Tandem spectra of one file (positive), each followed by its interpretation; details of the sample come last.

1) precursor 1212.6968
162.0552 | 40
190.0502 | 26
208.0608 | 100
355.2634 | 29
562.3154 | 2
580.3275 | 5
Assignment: Unknown. Retention 8.5 min.

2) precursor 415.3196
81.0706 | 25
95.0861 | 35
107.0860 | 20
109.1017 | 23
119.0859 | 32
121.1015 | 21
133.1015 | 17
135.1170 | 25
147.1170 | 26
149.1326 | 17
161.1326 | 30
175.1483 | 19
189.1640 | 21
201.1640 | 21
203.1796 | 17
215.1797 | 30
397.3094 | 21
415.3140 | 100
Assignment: Unknown. Retention 8.5 min.

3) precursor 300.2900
79.0550 | 11 (C6H7+)
81.0706 | 17 (C6H9+)
83.0862 | 8 (C6H11+)
93.0705 | 13 (C7H9+)
95.0861 | 19 (C7H11+)
97.1018 | 6 (C7H13+)
107.0860 | 10 (C8H11+)
109.1017 | 13 (C8H13+)
114.0918 | 3
121.1015 | 18 (C9H13+)
123.1171 | 3
135.1171 | 12 (C10H15+)
149.1328 | 3
247.2423 | 3
252.2686 | 3
264.2689 | 11 (C18H34N+ loss of 2 H2O)
282.2794 | 100 (C18H36NO+ loss of H2O)
300.2900 | 49 (precursor)
Assignment: Composition C18H38NO2+; not identified further. Retention 8.5 min.

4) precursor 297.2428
79.0549 | 12 (C6H7+)
81.0706 | 46 (C6H9+)
93.0705 | 19 (C7H9+)
95.0861 | 45 (C7H11+)
97.1017 | 10 (C7H13+)
99.0810 | 45 (C6H11O+)
107.0860 | 16 (C8H11+)
109.1017 | 23 (C8H13+)
121.1015 | 28 (C9H13+)
123.1172 | 16 (C9H15+)
135.1171 | 14 (C10H15+)
139.1120 | 15 (C9H15O+)
147.1170 | 34 (C11H15+)
165.1276 | 14 (C11H17O+)
243.2110 | 18 (C18H27+ loss of 3 H2O)
261.2216 | 33 (C18H29O+ loss of 2 H2O)
279.2320 | 100 (C18H31O2+ loss of H2O)
297.2426 | 12 (precursor)
Assignment: Composition C18H33O3+; not identified further. Retention 8.5 min.

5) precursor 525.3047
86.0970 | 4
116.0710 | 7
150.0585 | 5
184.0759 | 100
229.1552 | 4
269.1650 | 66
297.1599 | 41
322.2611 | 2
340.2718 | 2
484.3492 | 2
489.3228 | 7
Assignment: Unassigned. Retention 8.5 min.

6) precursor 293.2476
79.0549 | 13 (C6H7+)
81.0706 | 95 (C6H9+)
93.0705 | 17 (C7H9+)
95.0861 | 100 (C7H11+)
107.0860 | 16 (C8H11+)
109.1016 | 45 (C8H13+)
121.1015 | 19 (C9H13+)
123.1171 | 23 (C9H15+)
131.0857 | 11 (C10H11+)
135.1171 | 14 (C10H15+)
137.1326 | 14 (C10H17+)
151.1119 | 22 (C10H15O+)
159.1171 | 11 (C12H15+)
173.1327 | 13
243.2111 | 12 (C18H27+ loss of CH6O2)
261.2216 | 11 (C18H29O+ loss of CH4O)
275.2005 | 15
293.2467 | 17 (precursor)
Assignment: C19H33O2+; most likely C19H32O2 as [M+H]+. No structure assigned. Retention 8.5 min.

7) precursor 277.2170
79.0550 | 23 (C6H7+)
81.0706 | 23 (C6H9+)
91.0549 | 14 (C7H7+)
93.0705 | 43 (C7H9+)
95.0862 | 18 (C7H11+)
105.0704 | 14 (C8H9+)
107.0860 | 29 (C8H11+)
109.1016 | 13 (C8H13+)
119.0859 | 14 (C9H11+)
121.1016 | 26 (C9H13+)
133.1015 | 12 (C10H13+)
135.1171 | 27 (C10H15+)
147.1171 | 14 (C11H15+)
149.1328 | 18 (C11H17+)
151.1121 | 9 (C10H15O+)
161.1328 | 12 (C12H17+)
259.2058 | 12 (C18H27O+ loss of H2O)
277.2163 | 100 (precursor)
Assignment: Composition C18H29O2+; not identified further. Retention 8.5 min.

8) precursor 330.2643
81.0706 | 87 (C6H9+)
83.0862 | 44 (C6H11+)
93.0705 | 53 (C7H9+)
95.0861 | 76 (C7H11+)
97.1018 | 31 (C7H13+)
107.0860 | 35 (C8H11+)
109.1017 | 61 (C8H13+)
119.0859 | 28 (C9H11+)
121.1016 | 38 (C9H13+)
123.1172 | 24 (C9H15+)
133.1015 | 28 (C10H13+)
135.1171 | 35 (C10H15+)
149.1327 | 28 (C11H17+)
161.1327 | 29 (C12H17+)
173.1176 | 47 (C9H17O3+)
175.0968 | 40 (C8H15O4+)
277.2164 | 100 (C18H29O2+ loss of 2 H2O + NH3)
295.2269 | 65 (C18H31O3+ loss of H2O + NH3)
Assignment: Composition C18H36NO4+; not identified further. Retention 8.6 min.

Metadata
Organism or sample type: Mus musculus
Instrument: Q Exactive
Study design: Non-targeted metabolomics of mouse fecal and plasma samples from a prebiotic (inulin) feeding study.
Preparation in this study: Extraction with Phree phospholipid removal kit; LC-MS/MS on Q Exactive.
Run details: extract: Phree phospholipid removal kit; material: feces; treatment: inulin prebiotic
Dataset: Plasma and Fecal Samples
Accession: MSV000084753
